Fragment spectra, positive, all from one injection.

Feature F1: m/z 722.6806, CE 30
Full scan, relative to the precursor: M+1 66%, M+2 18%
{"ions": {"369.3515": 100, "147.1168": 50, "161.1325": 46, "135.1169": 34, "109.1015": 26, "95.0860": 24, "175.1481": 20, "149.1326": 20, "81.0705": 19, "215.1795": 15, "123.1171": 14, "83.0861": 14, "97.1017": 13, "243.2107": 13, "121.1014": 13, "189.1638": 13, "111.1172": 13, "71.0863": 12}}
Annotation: Fragments are those of a cholesteryl ester. Mass fits CE 22:2, C49H84O2, as [M+NH4]+. RT = 29.3 min.
Assigned peaks: m/z 369.3515 C27H45+; m/z 243.2107 C18H27+; m/z 215.1795 C16H23+; m/z 189.1638 C14H21+; m/z 175.1481 C13H19+; m/z 161.1325 C12H17+; m/z 149.1326 C11H17+; m/z 147.1168 C11H15+; m/z 135.1169 C10H15+; m/z 123.1171 C9H15+; m/z 121.1014 C9H13+; m/z 111.1172 C8H15+; m/z 109.1015 C8H13+; m/z 97.1017 C7H13+; m/z 95.0860 C7H11+; m/z 83.0861 C6H11+; m/z 81.0705 C6H9+; m/z 71.0863 C5H11+

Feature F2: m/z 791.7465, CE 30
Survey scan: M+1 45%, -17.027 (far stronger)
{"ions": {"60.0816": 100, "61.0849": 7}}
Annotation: Unassigned. RT = 29.3 min

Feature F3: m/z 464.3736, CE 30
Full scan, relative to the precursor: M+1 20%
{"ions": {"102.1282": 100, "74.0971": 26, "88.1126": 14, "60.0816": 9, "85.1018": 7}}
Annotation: Level 4: C28H50NO4+. RT = 29.4 min.
Assigned peaks: m/z 102.1282 C6H16N+; m/z 88.1126 C5H14N+; m/z 85.1018 C6H13+; m/z 74.0971 C4H12N+; m/z 60.0816 C3H10N+

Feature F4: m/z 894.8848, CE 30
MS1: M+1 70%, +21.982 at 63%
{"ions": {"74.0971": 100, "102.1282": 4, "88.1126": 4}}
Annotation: Unassigned. RT = 29.4 min

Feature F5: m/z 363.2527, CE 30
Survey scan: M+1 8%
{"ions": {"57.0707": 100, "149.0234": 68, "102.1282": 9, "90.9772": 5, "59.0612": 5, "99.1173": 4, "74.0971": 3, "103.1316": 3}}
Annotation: Unassigned. RT = 29.4 min

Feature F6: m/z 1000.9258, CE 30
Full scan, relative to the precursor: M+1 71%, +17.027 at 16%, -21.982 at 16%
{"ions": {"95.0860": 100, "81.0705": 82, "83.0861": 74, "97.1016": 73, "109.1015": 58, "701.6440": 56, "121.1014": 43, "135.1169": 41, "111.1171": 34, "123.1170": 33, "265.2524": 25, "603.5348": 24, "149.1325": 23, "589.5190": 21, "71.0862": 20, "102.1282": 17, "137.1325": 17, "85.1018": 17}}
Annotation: The ion is C64H122NO6+. Likely class: Glycerolipids. RT = 29.4 min.
Assigned peaks: m/z 701.6440 C46H85O4+; m/z 603.5348 C39H71O4+; m/z 589.5190 C38H69O4+; m/z 265.2524 C18H33O+; m/z 149.1325 C11H17+; m/z 137.1325 C10H17+; m/z 135.1169 C10H15+; m/z 123.1170 C9H15+; m/z 121.1014 C9H13+; m/z 111.1171 C8H15+; m/z 109.1015 C8H13+; m/z 97.1016 C7H13+; m/z 95.0860 C7H11+; m/z 85.1018 C6H13+; m/z 83.0861 C6H11+; m/z 81.0705 C6H9+; m/z 71.0862 C5H11+

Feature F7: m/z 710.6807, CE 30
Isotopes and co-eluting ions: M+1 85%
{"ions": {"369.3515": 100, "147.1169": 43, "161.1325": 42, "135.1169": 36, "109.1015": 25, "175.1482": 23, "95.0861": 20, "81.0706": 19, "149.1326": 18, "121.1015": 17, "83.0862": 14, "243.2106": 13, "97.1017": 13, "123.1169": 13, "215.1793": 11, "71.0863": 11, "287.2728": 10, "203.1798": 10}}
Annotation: Level 3: CE 21:1 | C48H84O2 | [M+NH4]+. RT = 29.4 min.
Assigned peaks: m/z 369.3515 C27H45+; m/z 287.2728 C21H35+; m/z 243.2106 C18H27+; m/z 215.1793 C16H23+; m/z 203.1798 C15H23+; m/z 175.1482 C13H19+; m/z 161.1325 C12H17+; m/z 149.1326 C11H17+; m/z 147.1169 C11H15+; m/z 135.1169 C10H15+; m/z 123.1169 C9H15+; m/z 121.1015 C9H13+; m/z 109.1015 C8H13+; m/z 97.1017 C7H13+; m/z 95.0861 C7H11+; m/z 83.0862 C6H11+; m/z 81.0706 C6H9+; m/z 71.0863 C5H11+

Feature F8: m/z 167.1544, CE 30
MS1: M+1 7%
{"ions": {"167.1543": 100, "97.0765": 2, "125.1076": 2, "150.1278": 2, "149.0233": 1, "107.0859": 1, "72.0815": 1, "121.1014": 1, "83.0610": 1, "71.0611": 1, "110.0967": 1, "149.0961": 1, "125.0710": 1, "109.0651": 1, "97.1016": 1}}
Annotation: The ion is C10H19N2+. RT = 29.5 min.
Assigned peaks: m/z 167.1543 C10H19N2+ precursor; m/z 150.1278 C10H16N+ (loss of NH3); m/z 125.1076 C7H13N2+ (loss of C3H6); m/z 121.1014 C9H13+ (loss of CH6N2); m/z 110.0967 C7H12N+ (loss of C3H7N); m/z 107.0859 C8H11+ (loss of C2H8N2); m/z 97.1016 C7H13+ (loss of C3H6N2); m/z 97.0765 C5H9N2+ (loss of C5H10); m/z 83.0610 C4H7N2+ (loss of C6H12); m/z 72.0815 C4H10N+ (loss of C6H9N); m/z 71.0611 C3H7N2+ (loss of C7H12)

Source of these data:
Source: Homo sapiens
MS platform: Thermo Q Exactive Orbitrap
Sample metadata: strain: MiaPaCa-2; material: pancreatic cancer cells; extract: methanol/MTBE/water lipid extraction (upper MTBE phase); chromatography: Reversed phase; Cadenza CD-C18 HPLC column (3.0 μm) 2.0 mm i.d. x 150 mm length (Imtakt, CD025)
Title: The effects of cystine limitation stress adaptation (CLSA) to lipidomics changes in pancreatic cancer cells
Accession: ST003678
